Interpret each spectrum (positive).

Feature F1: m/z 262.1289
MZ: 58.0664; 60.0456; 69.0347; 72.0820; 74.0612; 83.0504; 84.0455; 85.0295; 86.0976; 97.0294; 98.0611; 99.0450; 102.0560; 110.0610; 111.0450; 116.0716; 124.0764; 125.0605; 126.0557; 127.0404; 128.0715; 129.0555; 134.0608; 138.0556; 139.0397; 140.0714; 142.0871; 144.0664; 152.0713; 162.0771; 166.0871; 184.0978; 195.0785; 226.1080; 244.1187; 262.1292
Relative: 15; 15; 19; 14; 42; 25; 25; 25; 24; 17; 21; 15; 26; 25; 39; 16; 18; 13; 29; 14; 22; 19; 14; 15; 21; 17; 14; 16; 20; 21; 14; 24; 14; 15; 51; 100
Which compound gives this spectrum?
Ion formula C11H20NO6+; adduct and structure open. Elutes at 1.9 min.
Annotated peaks: m/z 60.0456 C2H6NO+; m/z 69.0347 C4H5O+; m/z 72.0820 C4H10N+; m/z 74.0612 C3H8NO+; m/z 83.0504 C5H7O+; m/z 84.0455 C4H6NO+; m/z 85.0295 C4H5O2+; m/z 86.0976 C5H12N+; m/z 97.0294 C5H5O2+; m/z 98.0611 C5H8NO+; m/z 99.0450 C5H7O2+; m/z 102.0560 C4H8NO2+; m/z 110.0610 C6H8NO+; m/z 111.0450 C6H7O2+; m/z 116.0716 C5H10NO2+; m/z 124.0764 C7H10NO+; m/z 125.0605 C7H9O2+; m/z 126.0557 C6H8NO2+; m/z 127.0404 C6H7O3+; m/z 128.0715 C6H10NO2+; m/z 129.0555 C6H9O3+; m/z 134.0608 C8H8NO+; m/z 138.0556 C7H8NO2+; m/z 139.0397 C7H7O3+; m/z 140.0714 C7H10NO2+; m/z 142.0871 C7H12NO2+; m/z 144.0664 C6H10NO3+; m/z 152.0713 C8H10NO2+; m/z 162.0771 C6H12NO4+; m/z 166.0871 C9H12NO2+; m/z 184.0978 C9H14NO3+; m/z 226.1080 C11H16NO4+; m/z 244.1187 C11H18NO5+; m/z 262.1292 C11H20NO6+ precursor

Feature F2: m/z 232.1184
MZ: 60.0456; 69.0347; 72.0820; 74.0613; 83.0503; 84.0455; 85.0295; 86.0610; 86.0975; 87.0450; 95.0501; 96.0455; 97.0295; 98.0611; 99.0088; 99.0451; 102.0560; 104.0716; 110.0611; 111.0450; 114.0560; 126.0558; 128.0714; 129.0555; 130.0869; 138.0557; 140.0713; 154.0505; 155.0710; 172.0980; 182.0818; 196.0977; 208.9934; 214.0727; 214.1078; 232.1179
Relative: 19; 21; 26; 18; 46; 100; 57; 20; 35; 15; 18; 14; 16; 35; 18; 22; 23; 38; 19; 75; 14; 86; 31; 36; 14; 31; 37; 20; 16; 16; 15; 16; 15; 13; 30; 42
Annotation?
Ion formula C10H18NO5+; adduct and structure open. Elutes at 1.9 min.
Annotated peaks: m/z 60.0456 C2H6NO+; m/z 69.0347 C4H5O+; m/z 72.0820 C4H10N+; m/z 74.0613 C3H8NO+; m/z 83.0503 C5H7O+; m/z 84.0455 C4H6NO+; m/z 85.0295 C4H5O2+; m/z 86.0610 C4H8NO+; m/z 86.0975 C5H12N+; m/z 87.0450 C4H7O2+; m/z 95.0501 C6H7O+; m/z 96.0455 C5H6NO+; m/z 97.0295 C5H5O2+; m/z 98.0611 C5H8NO+; m/z 99.0088 C4H3O3+; m/z 99.0451 C5H7O2+; m/z 102.0560 C4H8NO2+; m/z 104.0716 C4H10NO2+; m/z 110.0611 C6H8NO+; m/z 111.0450 C6H7O2+; m/z 114.0560 C5H8NO2+; m/z 126.0558 C6H8NO2+; m/z 128.0714 C6H10NO2+; m/z 129.0555 C6H9O3+; m/z 130.0869 C6H12NO2+; m/z 138.0557 C7H8NO2+; m/z 140.0713 C7H10NO2+; m/z 154.0505 C7H8NO3+; m/z 155.0710 C8H11O3+; m/z 172.0980 C8H14NO3+; m/z 182.0818 C9H12NO3+; m/z 196.0977 C10H14NO3+; m/z 214.1078 C10H16NO4+; m/z 232.1179 C10H18NO5+ precursor

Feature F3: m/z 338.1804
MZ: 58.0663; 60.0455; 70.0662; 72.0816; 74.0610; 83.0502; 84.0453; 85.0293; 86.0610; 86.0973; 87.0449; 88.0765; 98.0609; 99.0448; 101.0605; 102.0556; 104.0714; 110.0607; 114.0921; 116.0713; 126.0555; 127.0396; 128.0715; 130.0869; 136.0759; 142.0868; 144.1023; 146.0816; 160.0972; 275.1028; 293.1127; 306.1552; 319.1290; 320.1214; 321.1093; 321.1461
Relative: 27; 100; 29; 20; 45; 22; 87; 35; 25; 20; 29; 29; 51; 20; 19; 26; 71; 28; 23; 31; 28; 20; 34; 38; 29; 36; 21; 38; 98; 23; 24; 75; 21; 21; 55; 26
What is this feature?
Ion C14H28NO8+, likely [M+H]+ of C14H27NO8; structure open. Likely class: Organooxygen compounds. Elutes at 2.1 min.
Annotated peaks: m/z 58.0663 C3H8N+; m/z 60.0455 C2H6NO+; m/z 70.0662 C4H8N+; m/z 72.0816 C4H10N+; m/z 74.0610 C3H8NO+; m/z 83.0502 C5H7O+; m/z 84.0453 C4H6NO+; m/z 85.0293 C4H5O2+; m/z 86.0610 C4H8NO+; m/z 86.0973 C5H12N+; m/z 87.0449 C4H7O2+; m/z 88.0765 C4H10NO+; m/z 98.0609 C5H8NO+; m/z 99.0448 C5H7O2+; m/z 101.0605 C5H9O2+; m/z 102.0556 C4H8NO2+; m/z 104.0714 C4H10NO2+; m/z 110.0607 C6H8NO+; m/z 114.0921 C6H12NO+; m/z 116.0713 C5H10NO2+; m/z 126.0555 C6H8NO2+; m/z 127.0396 C6H7O3+; m/z 128.0715 C6H10NO2+; m/z 130.0869 C6H12NO2+; m/z 136.0759 C8H10NO+; m/z 142.0868 C7H12NO2+; m/z 144.1023 C7H14NO2+; m/z 146.0816 C6H12NO3+; m/z 160.0972 C7H14NO3+; m/z 306.1552 C13H24NO7+

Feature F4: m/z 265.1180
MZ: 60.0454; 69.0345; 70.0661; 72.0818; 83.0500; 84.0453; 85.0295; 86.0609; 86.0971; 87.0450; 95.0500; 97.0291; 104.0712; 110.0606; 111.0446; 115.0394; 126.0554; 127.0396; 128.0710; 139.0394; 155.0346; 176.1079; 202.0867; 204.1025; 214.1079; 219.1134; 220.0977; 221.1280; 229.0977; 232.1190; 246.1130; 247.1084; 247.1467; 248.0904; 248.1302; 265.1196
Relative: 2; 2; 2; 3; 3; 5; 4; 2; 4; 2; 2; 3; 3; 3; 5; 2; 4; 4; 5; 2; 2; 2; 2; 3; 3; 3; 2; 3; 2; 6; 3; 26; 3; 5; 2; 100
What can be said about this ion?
Ion C13H17N2O4+, likely [M+H]+ of C13H16N2O4; structure open. Elutes at 2.1 min.
Annotated peaks: m/z 60.0454 C2H6NO+; m/z 69.0345 C4H5O+; m/z 70.0661 C4H8N+; m/z 72.0818 C4H10N+; m/z 83.0500 C5H7O+; m/z 84.0453 C4H6NO+; m/z 85.0295 C4H5O2+; m/z 86.0609 C4H8NO+; m/z 86.0971 C5H12N+; m/z 87.0450 C4H7O2+; m/z 95.0500 C6H7O+; m/z 97.0291 C5H5O2+; m/z 104.0712 C4H10NO2+; m/z 110.0606 C6H8NO+; m/z 111.0446 C6H7O2+; m/z 115.0394 C5H7O3+; m/z 126.0554 C6H8NO2+; m/z 127.0396 C6H7O3+; m/z 128.0710 C6H10NO2+; m/z 139.0394 C7H7O3+; m/z 155.0346 C7H7O4+; m/z 176.1079 C11H14NO+; m/z 202.0867 C12H12NO2+; m/z 204.1025 C12H14NO2+; m/z 219.1134 C12H15N2O2+; m/z 220.0977 C12H14NO3+; m/z 229.0977 C13H13N2O2+; m/z 247.1084 C13H15N2O3+; m/z 265.1196 C13H17N2O4+ precursor
Ranked candidates for C13H16N2O4 [M+H]+: Phenylacetylglutamine, NC(=O)CCC(NC(=O)Cc1ccccc1)C(=O)O: 0.16; none of these: 0.84

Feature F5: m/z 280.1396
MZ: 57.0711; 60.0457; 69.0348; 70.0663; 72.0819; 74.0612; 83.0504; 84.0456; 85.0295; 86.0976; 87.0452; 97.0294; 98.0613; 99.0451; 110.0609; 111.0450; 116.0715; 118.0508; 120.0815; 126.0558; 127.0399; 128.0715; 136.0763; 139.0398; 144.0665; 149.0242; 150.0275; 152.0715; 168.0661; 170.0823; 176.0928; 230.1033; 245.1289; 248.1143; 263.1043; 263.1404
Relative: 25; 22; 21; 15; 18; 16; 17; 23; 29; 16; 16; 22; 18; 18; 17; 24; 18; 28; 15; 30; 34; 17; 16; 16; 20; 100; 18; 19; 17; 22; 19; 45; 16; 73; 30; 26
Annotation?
Ion C11H22NO7+, likely [M+H]+ of C11H21NO7; structure open. Elutes at 1.9 min.
Annotated peaks: m/z 57.0711 C4H9+; m/z 69.0348 C4H5O+; m/z 70.0663 C4H8N+; m/z 72.0819 C4H10N+; m/z 74.0612 C3H8NO+; m/z 83.0504 C5H7O+; m/z 84.0456 C4H6NO+; m/z 85.0295 C4H5O2+; m/z 86.0976 C5H12N+; m/z 87.0452 C4H7O2+; m/z 97.0294 C5H5O2+; m/z 98.0613 C5H8NO+; m/z 99.0451 C5H7O2+; m/z 110.0609 C6H8NO+; m/z 111.0450 C6H7O2+; m/z 116.0715 C5H10NO2+; m/z 118.0508 C4H8NO3+; m/z 120.0815 C8H10N+; m/z 126.0558 C6H8NO2+; m/z 127.0399 C6H7O3+; m/z 128.0715 C6H10NO2+; m/z 136.0763 C8H10NO+; m/z 139.0398 C7H7O3+; m/z 144.0665 C6H10NO3+; m/z 149.0242 C8H5O3+; m/z 152.0715 C8H10NO2+; m/z 168.0661 C8H10NO3+; m/z 170.0823 C8H12NO3+; m/z 176.0928 C7H14NO4+; m/z 230.1033 C10H16NO5+; m/z 248.1143 C10H18NO6+

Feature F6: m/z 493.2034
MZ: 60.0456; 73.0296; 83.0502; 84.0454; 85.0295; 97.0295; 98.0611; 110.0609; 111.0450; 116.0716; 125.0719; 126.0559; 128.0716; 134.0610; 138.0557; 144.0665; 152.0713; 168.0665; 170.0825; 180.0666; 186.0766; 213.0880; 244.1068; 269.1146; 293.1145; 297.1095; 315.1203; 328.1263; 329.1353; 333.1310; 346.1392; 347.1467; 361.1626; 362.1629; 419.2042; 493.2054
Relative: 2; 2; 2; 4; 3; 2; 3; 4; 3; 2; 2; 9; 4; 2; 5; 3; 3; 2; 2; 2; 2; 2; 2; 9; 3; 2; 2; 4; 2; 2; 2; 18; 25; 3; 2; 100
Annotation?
Ion C20H33N2O12+, likely [M+H]+ of C20H32N2O12; structure open. Elutes at 1.9 min.
Annotated peaks: m/z 60.0456 C2H6NO+; m/z 73.0296 C3H5O2+; m/z 83.0502 C5H7O+; m/z 84.0454 C4H6NO+; m/z 85.0295 C4H5O2+; m/z 97.0295 C5H5O2+; m/z 98.0611 C5H8NO+; m/z 110.0609 C6H8NO+; m/z 111.0450 C6H7O2+; m/z 116.0716 C5H10NO2+; m/z 125.0719 C6H9N2O+; m/z 126.0559 C6H8NO2+; m/z 128.0716 C6H10NO2+; m/z 134.0610 C8H8NO+; m/z 138.0557 C7H8NO2+; m/z 144.0665 C6H10NO3+; m/z 152.0713 C8H10NO2+; m/z 168.0665 C8H10NO3+; m/z 170.0825 C8H12NO3+; m/z 180.0666 C9H10NO3+; m/z 186.0766 C8H12NO4+; m/z 213.0880 C9H13N2O4+; m/z 269.1146 C12H17N2O5+; m/z 297.1095 C13H17N2O6+; m/z 315.1203 C13H19N2O7+; m/z 328.1263 C11H22NO10+; m/z 329.1353 C14H21N2O7+; m/z 333.1310 C13H21N2O8+; m/z 347.1467 C14H23N2O8+; m/z 361.1626 C15H25N2O8+; m/z 362.1629 C19H24NO6+; m/z 419.2042 C18H31N2O9+; m/z 493.2054 C20H33N2O12+ precursor

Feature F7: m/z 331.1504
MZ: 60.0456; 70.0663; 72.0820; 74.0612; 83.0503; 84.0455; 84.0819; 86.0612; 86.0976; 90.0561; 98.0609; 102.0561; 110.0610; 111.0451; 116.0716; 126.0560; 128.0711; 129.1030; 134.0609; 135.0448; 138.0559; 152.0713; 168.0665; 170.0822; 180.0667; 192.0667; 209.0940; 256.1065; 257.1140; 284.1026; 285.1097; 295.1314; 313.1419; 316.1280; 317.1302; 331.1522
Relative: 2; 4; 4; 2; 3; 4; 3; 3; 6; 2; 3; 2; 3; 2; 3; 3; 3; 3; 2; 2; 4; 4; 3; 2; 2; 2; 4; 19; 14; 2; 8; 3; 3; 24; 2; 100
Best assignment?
Ion C14H23N2O7+, likely [M+H]+ of C14H22N2O7; structure open. Elutes at 1.9 min.
Annotated peaks: m/z 60.0456 C2H6NO+; m/z 70.0663 C4H8N+; m/z 72.0820 C4H10N+; m/z 74.0612 C3H8NO+; m/z 83.0503 C5H7O+; m/z 84.0455 C4H6NO+; m/z 84.0819 C5H10N+; m/z 86.0612 C4H8NO+; m/z 86.0976 C5H12N+; m/z 90.0561 C3H8NO2+; m/z 98.0609 C5H8NO+; m/z 102.0561 C4H8NO2+; m/z 110.0610 C6H8NO+; m/z 111.0451 C6H7O2+; m/z 116.0716 C5H10NO2+; m/z 126.0560 C6H8NO2+; m/z 128.0711 C6H10NO2+; m/z 129.1030 C6H13N2O+; m/z 134.0609 C8H8NO+; m/z 135.0448 C8H7O2+; m/z 138.0559 C7H8NO2+; m/z 152.0713 C8H10NO2+; m/z 168.0665 C8H10NO3+; m/z 170.0822 C8H12NO3+; m/z 180.0667 C9H10NO3+; m/z 209.0940 C10H13N2O3+; m/z 256.1065 C11H16N2O5+•; m/z 257.1140 C11H17N2O5+; m/z 285.1097 C12H17N2O6+; m/z 295.1314 C14H19N2O5+; m/z 313.1419 C14H21N2O6+; m/z 316.1280 C13H20N2O7+•; m/z 331.1522 C14H23N2O7+ precursor

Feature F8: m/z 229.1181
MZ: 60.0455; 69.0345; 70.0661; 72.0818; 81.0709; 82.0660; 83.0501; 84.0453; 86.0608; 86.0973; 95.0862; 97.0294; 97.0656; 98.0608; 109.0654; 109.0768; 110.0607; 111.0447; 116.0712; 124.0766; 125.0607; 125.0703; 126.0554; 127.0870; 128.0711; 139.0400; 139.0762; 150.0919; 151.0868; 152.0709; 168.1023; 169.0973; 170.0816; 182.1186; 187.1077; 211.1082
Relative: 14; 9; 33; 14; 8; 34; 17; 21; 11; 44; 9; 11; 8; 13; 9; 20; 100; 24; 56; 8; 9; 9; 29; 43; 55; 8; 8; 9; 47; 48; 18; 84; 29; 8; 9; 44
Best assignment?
Ion formula C10H17N2O4+; adduct and structure open. Elutes at 2.1 min.
Annotated peaks: m/z 60.0455 C2H6NO+; m/z 69.0345 C4H5O+; m/z 70.0661 C4H8N+; m/z 72.0818 C4H10N+; m/z 81.0709 C6H9+; m/z 82.0660 C5H8N+; m/z 83.0501 C5H7O+; m/z 84.0453 C4H6NO+; m/z 86.0608 C4H8NO+; m/z 86.0973 C5H12N+; m/z 95.0862 C7H11+; m/z 97.0294 C5H5O2+; m/z 97.0656 C6H9O+; m/z 98.0608 C5H8NO+; m/z 109.0654 C7H9O+; m/z 109.0768 C6H9N2+; m/z 110.0607 C6H8NO+; m/z 111.0447 C6H7O2+; m/z 116.0712 C5H10NO2+; m/z 124.0766 C7H10NO+; m/z 125.0607 C7H9O2+; m/z 126.0554 C6H8NO2+; m/z 127.0870 C6H11N2O+; m/z 128.0711 C6H10NO2+; m/z 139.0400 C7H7O3+; m/z 139.0762 C8H11O2+; m/z 150.0919 C9H12NO+; m/z 151.0868 C8H11N2O+; m/z 152.0709 C8H10NO2+; m/z 168.1023 C9H14NO2+; m/z 169.0973 C8H13N2O2+; m/z 170.0816 C8H12NO3+; m/z 187.1077 C8H15N2O3+; m/z 211.1082 C10H15N2O3+
Ranked candidates for C10H18N2O5 [M+H-H2O]+: CC(=O)NC1C(O)OC(C)C(O)C1NC(C)=O: 0.05; 2,4-diacetamido-2,4,6-trideoxy-altrose, CC(=O)NC1C(C)OC(O)C(NC(C)=O)C1O: 0.05; none of these: 0.90

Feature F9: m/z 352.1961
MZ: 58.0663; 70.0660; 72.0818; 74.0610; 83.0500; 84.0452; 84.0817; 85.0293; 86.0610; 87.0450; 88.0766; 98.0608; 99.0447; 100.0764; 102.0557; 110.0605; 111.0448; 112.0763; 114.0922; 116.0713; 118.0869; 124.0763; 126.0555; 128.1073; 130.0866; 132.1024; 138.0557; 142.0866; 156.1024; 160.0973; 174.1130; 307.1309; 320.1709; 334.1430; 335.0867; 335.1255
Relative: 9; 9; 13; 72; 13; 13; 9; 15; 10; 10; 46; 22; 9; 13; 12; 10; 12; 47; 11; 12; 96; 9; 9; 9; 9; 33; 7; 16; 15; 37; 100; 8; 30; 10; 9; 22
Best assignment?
Ion C15H30NO8+, likely [M+H]+ of C15H29NO8; structure open. Elutes at 2.2 min.
Annotated peaks: m/z 58.0663 C3H8N+; m/z 70.0660 C4H8N+; m/z 72.0818 C4H10N+; m/z 74.0610 C3H8NO+; m/z 83.0500 C5H7O+; m/z 84.0452 C4H6NO+; m/z 84.0817 C5H10N+; m/z 85.0293 C4H5O2+; m/z 86.0610 C4H8NO+; m/z 87.0450 C4H7O2+; m/z 88.0766 C4H10NO+; m/z 98.0608 C5H8NO+; m/z 99.0447 C5H7O2+; m/z 100.0764 C5H10NO+; m/z 102.0557 C4H8NO2+; m/z 110.0605 C6H8NO+; m/z 111.0448 C6H7O2+; m/z 112.0763 C6H10NO+; m/z 114.0922 C6H12NO+; m/z 116.0713 C5H10NO2+; m/z 118.0869 C5H12NO2+; m/z 124.0763 C7H10NO+; m/z 126.0555 C6H8NO2+; m/z 128.1073 C7H14NO+; m/z 130.0866 C6H12NO2+; m/z 132.1024 C6H14NO2+; m/z 138.0557 C7H8NO2+; m/z 142.0866 C7H12NO2+; m/z 156.1024 C8H14NO2+; m/z 160.0973 C7H14NO3+; m/z 174.1130 C8H16NO3+; m/z 320.1709 C14H26NO7+

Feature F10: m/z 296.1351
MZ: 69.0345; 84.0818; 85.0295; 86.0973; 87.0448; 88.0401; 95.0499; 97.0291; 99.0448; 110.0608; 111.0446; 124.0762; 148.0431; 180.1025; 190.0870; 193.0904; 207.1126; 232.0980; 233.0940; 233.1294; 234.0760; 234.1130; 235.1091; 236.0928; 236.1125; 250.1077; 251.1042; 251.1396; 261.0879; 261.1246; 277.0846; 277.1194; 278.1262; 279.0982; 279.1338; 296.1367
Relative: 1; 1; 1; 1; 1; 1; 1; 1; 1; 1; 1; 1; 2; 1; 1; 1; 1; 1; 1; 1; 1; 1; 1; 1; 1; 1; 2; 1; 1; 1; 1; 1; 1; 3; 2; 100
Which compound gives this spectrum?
Level 4: C12H17N5O4 | [M+H]+. Elutes at 2.2 min.
Annotated peaks: m/z 69.0345 C4H5O+; m/z 84.0818 C5H10N+; m/z 85.0295 C4H5O2+; m/z 86.0973 C5H12N+; m/z 87.0448 C4H7O2+; m/z 88.0401 C3H6NO2+; m/z 95.0499 C6H7O+; m/z 97.0291 C5H5O2+; m/z 99.0448 C5H7O2+; m/z 110.0608 C6H8NO+; m/z 111.0446 C6H7O2+; m/z 124.0762 C7H10NO+; m/z 180.1025 C10H14NO2+; m/z 207.1126 C9H13N5O+•; m/z 234.0760 C10H10N4O3+•; m/z 234.1130 C11H14N4O2+•; m/z 250.1077 C11H14N4O3+•; m/z 251.1396 C11H17N5O2+•; m/z 277.1194 C12H15N5O3+•; m/z 278.1262 C12H16N5O3+; m/z 279.1338 C12H17N5O3+•; m/z 296.1367 C12H18N5O4+ precursor

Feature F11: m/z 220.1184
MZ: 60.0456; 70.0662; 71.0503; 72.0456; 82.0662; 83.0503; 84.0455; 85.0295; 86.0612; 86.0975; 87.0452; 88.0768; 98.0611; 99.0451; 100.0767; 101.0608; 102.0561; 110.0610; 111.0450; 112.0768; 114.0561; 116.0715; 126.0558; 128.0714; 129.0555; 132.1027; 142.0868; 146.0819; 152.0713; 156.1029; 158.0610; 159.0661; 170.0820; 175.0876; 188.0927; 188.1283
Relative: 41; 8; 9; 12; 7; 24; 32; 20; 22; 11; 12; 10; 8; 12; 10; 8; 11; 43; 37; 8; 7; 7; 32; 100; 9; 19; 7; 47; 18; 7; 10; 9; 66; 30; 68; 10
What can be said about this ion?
Ion C9H18NO5+, likely [M+H]+ of C9H17NO5; structure open. Likely class: Organooxygen compounds. Elutes at 2.0 min.
Annotated peaks: m/z 60.0456 C2H6NO+; m/z 70.0662 C4H8N+; m/z 71.0503 C4H7O+; m/z 72.0456 C3H6NO+; m/z 82.0662 C5H8N+; m/z 83.0503 C5H7O+; m/z 84.0455 C4H6NO+; m/z 85.0295 C4H5O2+; m/z 86.0612 C4H8NO+; m/z 86.0975 C5H12N+; m/z 87.0452 C4H7O2+; m/z 88.0768 C4H10NO+; m/z 98.0611 C5H8NO+; m/z 99.0451 C5H7O2+; m/z 100.0767 C5H10NO+; m/z 101.0608 C5H9O2+; m/z 102.0561 C4H8NO2+; m/z 110.0610 C6H8NO+; m/z 111.0450 C6H7O2+; m/z 112.0768 C6H10NO+; m/z 114.0561 C5H8NO2+; m/z 116.0715 C5H10NO2+; m/z 126.0558 C6H8NO2+; m/z 128.0714 C6H10NO2+; m/z 129.0555 C6H9O3+; m/z 132.1027 C6H14NO2+; m/z 142.0868 C7H12NO2+; m/z 146.0819 C6H12NO3+; m/z 152.0713 C8H10NO2+; m/z 156.1029 C8H14NO2+; m/z 159.0661 C7H11O4+; m/z 170.0820 C8H12NO3+; m/z 188.0927 C8H14NO4+

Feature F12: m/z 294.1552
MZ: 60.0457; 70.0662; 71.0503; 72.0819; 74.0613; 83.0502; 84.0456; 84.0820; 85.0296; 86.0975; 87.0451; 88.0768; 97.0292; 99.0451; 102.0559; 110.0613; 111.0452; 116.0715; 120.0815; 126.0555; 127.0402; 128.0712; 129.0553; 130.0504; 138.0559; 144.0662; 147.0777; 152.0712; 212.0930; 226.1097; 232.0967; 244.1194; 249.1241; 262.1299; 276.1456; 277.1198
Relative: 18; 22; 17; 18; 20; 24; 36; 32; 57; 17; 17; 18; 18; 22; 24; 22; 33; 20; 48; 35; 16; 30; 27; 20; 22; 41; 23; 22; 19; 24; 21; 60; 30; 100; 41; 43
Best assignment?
Ion C12H24NO7+, likely [M+H]+ of C12H23NO7; structure open. Elutes at 2.0 min.
Annotated peaks: m/z 70.0662 C4H8N+; m/z 71.0503 C4H7O+; m/z 72.0819 C4H10N+; m/z 74.0613 C3H8NO+; m/z 83.0502 C5H7O+; m/z 84.0456 C4H6NO+; m/z 84.0820 C5H10N+; m/z 85.0296 C4H5O2+; m/z 86.0975 C5H12N+; m/z 87.0451 C4H7O2+; m/z 88.0768 C4H10NO+; m/z 97.0292 C5H5O2+; m/z 99.0451 C5H7O2+; m/z 102.0559 C4H8NO2+; m/z 110.0613 C6H8NO+; m/z 111.0452 C6H7O2+; m/z 116.0715 C5H10NO2+; m/z 120.0815 C8H10N+; m/z 126.0555 C6H8NO2+; m/z 127.0402 C6H7O3+; m/z 128.0712 C6H10NO2+; m/z 129.0553 C6H9O3+; m/z 130.0504 C5H8NO3+; m/z 138.0559 C7H8NO2+; m/z 144.0662 C6H10NO3+; m/z 152.0712 C8H10NO2+; m/z 212.0930 C10H14NO4+; m/z 244.1194 C11H18NO5+; m/z 262.1299 C11H20NO6+; m/z 276.1456 C12H22NO6+

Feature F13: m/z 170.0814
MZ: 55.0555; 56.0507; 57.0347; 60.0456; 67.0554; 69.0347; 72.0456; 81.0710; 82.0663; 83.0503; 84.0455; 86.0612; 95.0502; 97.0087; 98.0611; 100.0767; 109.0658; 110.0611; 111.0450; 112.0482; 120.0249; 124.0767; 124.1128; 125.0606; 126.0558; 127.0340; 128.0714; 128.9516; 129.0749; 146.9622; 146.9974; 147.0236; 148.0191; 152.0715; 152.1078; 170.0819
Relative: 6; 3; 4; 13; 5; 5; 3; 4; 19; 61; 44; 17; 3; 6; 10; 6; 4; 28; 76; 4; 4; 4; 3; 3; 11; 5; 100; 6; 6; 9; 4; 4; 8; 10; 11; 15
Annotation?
Ion formula C8H12NO3+; adduct and structure open. Elutes at 1.9 min.
Annotated peaks: m/z 55.0555 C4H7+; m/z 60.0456 C2H6NO+; m/z 67.0554 C5H7+; m/z 69.0347 C4H5O+; m/z 82.0663 C5H8N+; m/z 83.0503 C5H7O+; m/z 84.0455 C4H6NO+; m/z 86.0612 C4H8NO+; m/z 98.0611 C5H8NO+; m/z 100.0767 C5H10NO+; m/z 109.0658 C7H9O+; m/z 110.0611 C6H8NO+; m/z 111.0450 C6H7O2+; m/z 124.0767 C7H10NO+; m/z 126.0558 C6H8NO2+; m/z 128.0714 C6H10NO2+; m/z 152.0715 C8H10NO2+; m/z 170.0819 C8H12NO3+ precursor

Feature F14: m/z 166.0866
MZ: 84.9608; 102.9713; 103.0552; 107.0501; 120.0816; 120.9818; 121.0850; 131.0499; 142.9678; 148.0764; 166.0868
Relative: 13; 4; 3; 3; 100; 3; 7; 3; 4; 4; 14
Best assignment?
Ion formula C9H12NO2+; adduct and structure open. Elutes at 2.0 min.
Annotated peaks: m/z 120.0816 C8H10N+; m/z 166.0868 C9H12NO2+ precursor

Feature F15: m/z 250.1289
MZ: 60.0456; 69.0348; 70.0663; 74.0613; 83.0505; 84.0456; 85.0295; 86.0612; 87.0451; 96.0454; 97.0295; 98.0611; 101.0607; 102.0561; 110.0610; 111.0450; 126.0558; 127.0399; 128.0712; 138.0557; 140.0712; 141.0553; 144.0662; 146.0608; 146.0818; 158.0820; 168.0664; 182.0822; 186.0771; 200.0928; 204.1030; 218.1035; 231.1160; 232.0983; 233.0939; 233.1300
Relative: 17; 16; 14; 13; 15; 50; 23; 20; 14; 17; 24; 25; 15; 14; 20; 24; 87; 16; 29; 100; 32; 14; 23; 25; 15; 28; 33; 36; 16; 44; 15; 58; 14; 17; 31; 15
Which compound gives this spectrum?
Ion C10H20NO6+, likely [M+H]+ of C10H19NO6; structure open. Likely class: Organooxygen compounds. Elutes at 1.9 min.
Annotated peaks: m/z 60.0456 C2H6NO+; m/z 69.0348 C4H5O+; m/z 70.0663 C4H8N+; m/z 74.0613 C3H8NO+; m/z 83.0505 C5H7O+; m/z 84.0456 C4H6NO+; m/z 85.0295 C4H5O2+; m/z 86.0612 C4H8NO+; m/z 87.0451 C4H7O2+; m/z 96.0454 C5H6NO+; m/z 97.0295 C5H5O2+; m/z 98.0611 C5H8NO+; m/z 101.0607 C5H9O2+; m/z 102.0561 C4H8NO2+; m/z 110.0610 C6H8NO+; m/z 111.0450 C6H7O2+; m/z 126.0558 C6H8NO2+; m/z 127.0399 C6H7O3+; m/z 128.0712 C6H10NO2+; m/z 138.0557 C7H8NO2+; m/z 140.0712 C7H10NO2+; m/z 141.0553 C7H9O3+; m/z 144.0662 C6H10NO3+; m/z 146.0608 C9H8NO+; m/z 146.0818 C6H12NO3+; m/z 158.0820 C7H12NO3+; m/z 168.0664 C8H10NO3+; m/z 182.0822 C9H12NO3+; m/z 186.0771 C8H12NO4+; m/z 200.0928 C9H14NO4+; m/z 218.1035 C9H16NO5+

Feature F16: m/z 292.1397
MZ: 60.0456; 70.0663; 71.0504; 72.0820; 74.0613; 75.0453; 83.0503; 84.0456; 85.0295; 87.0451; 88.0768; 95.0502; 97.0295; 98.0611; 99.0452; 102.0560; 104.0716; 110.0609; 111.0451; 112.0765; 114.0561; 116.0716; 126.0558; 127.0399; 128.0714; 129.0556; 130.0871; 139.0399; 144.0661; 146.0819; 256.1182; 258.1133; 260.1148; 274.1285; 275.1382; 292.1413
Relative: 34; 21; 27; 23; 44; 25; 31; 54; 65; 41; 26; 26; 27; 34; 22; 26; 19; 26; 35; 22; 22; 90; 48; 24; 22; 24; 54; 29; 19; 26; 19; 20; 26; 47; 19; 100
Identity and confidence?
Ion formula C12H22NO7+; adduct and structure open. Elutes at 1.9 min.
Annotated peaks: m/z 60.0456 C2H6NO+; m/z 70.0663 C4H8N+; m/z 71.0504 C4H7O+; m/z 72.0820 C4H10N+; m/z 74.0613 C3H8NO+; m/z 75.0453 C3H7O2+; m/z 83.0503 C5H7O+; m/z 84.0456 C4H6NO+; m/z 85.0295 C4H5O2+; m/z 87.0451 C4H7O2+; m/z 88.0768 C4H10NO+; m/z 95.0502 C6H7O+; m/z 97.0295 C5H5O2+; m/z 98.0611 C5H8NO+; m/z 99.0452 C5H7O2+; m/z 102.0560 C4H8NO2+; m/z 104.0716 C4H10NO2+; m/z 110.0609 C6H8NO+; m/z 111.0451 C6H7O2+; m/z 112.0765 C6H10NO+; m/z 114.0561 C5H8NO2+; m/z 116.0716 C5H10NO2+; m/z 126.0558 C6H8NO2+; m/z 127.0399 C6H7O3+; m/z 128.0714 C6H10NO2+; m/z 129.0556 C6H9O3+; m/z 130.0871 C6H12NO2+; m/z 139.0399 C7H7O3+; m/z 144.0661 C6H10NO3+; m/z 146.0819 C6H12NO3+; m/z 256.1182 C12H18NO5+; m/z 260.1148 C11H18NO6+; m/z 292.1413 C12H22NO7+ precursor

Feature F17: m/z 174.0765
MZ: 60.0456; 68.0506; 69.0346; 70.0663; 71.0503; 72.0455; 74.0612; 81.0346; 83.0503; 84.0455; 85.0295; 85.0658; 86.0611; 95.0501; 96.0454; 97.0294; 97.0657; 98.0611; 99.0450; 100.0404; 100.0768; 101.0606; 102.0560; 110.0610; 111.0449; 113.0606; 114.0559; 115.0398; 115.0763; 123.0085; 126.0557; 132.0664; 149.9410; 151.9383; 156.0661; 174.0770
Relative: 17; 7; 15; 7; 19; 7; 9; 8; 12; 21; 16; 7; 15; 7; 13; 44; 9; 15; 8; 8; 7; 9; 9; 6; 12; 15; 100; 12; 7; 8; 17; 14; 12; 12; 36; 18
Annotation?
Ion formula C7H12NO4+; adduct and structure open. Elutes at 2.0 min.
Annotated peaks: m/z 60.0456 C2H6NO+; m/z 68.0506 C4H6N+; m/z 69.0346 C4H5O+; m/z 70.0663 C4H8N+; m/z 71.0503 C4H7O+; m/z 72.0455 C3H6NO+; m/z 74.0612 C3H8NO+; m/z 81.0346 C5H5O+; m/z 83.0503 C5H7O+; m/z 84.0455 C4H6NO+; m/z 85.0295 C4H5O2+; m/z 85.0658 C5H9O+; m/z 86.0611 C4H8NO+; m/z 95.0501 C6H7O+; m/z 96.0454 C5H6NO+; m/z 97.0294 C5H5O2+; m/z 97.0657 C6H9O+; m/z 98.0611 C5H8NO+; m/z 99.0450 C5H7O2+; m/z 100.0404 C4H6NO2+; m/z 100.0768 C5H10NO+; m/z 101.0606 C5H9O2+; m/z 102.0560 C4H8NO2+; m/z 110.0610 C6H8NO+; m/z 111.0449 C6H7O2+; m/z 113.0606 C6H9O2+; m/z 114.0559 C5H8NO2+; m/z 115.0398 C5H7O3+; m/z 115.0763 C6H11O2+; m/z 126.0557 C6H8NO2+; m/z 132.0664 C5H10NO3+; m/z 156.0661 C7H10NO3+; m/z 174.0770 C7H12NO4+ precursor

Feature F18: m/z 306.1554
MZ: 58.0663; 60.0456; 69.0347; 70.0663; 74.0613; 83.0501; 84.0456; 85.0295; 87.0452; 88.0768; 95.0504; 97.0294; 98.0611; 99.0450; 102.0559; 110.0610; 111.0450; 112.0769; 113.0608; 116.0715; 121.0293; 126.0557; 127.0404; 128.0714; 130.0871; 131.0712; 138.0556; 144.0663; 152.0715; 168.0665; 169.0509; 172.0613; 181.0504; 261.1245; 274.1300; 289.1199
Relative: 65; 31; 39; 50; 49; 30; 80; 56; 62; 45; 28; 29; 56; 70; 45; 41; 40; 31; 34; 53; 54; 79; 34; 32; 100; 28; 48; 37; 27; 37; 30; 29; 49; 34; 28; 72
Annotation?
Ion formula C13H24NO7+; adduct and structure open. Elutes at 1.9 min.
Annotated peaks: m/z 58.0663 C3H8N+; m/z 60.0456 C2H6NO+; m/z 69.0347 C4H5O+; m/z 70.0663 C4H8N+; m/z 74.0613 C3H8NO+; m/z 83.0501 C5H7O+; m/z 84.0456 C4H6NO+; m/z 85.0295 C4H5O2+; m/z 87.0452 C4H7O2+; m/z 88.0768 C4H10NO+; m/z 95.0504 C6H7O+; m/z 97.0294 C5H5O2+; m/z 98.0611 C5H8NO+; m/z 99.0450 C5H7O2+; m/z 102.0559 C4H8NO2+; m/z 110.0610 C6H8NO+; m/z 111.0450 C6H7O2+; m/z 112.0769 C6H10NO+; m/z 113.0608 C6H9O2+; m/z 116.0715 C5H10NO2+; m/z 121.0293 C7H5O2+; m/z 126.0557 C6H8NO2+; m/z 127.0404 C6H7O3+; m/z 128.0714 C6H10NO2+; m/z 130.0871 C6H12NO2+; m/z 131.0712 C6H11O3+; m/z 138.0556 C7H8NO2+; m/z 144.0663 C6H10NO3+; m/z 152.0715 C8H10NO2+; m/z 168.0665 C8H10NO3+; m/z 172.0613 C7H10NO4+; m/z 274.1300 C12H20NO6+

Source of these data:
Listed for the study as a whole: Synechococcus, environmental samples
Instrument: Q Exactive
Run details: material: marine DOM; method: Pos mode, MS2
Dataset: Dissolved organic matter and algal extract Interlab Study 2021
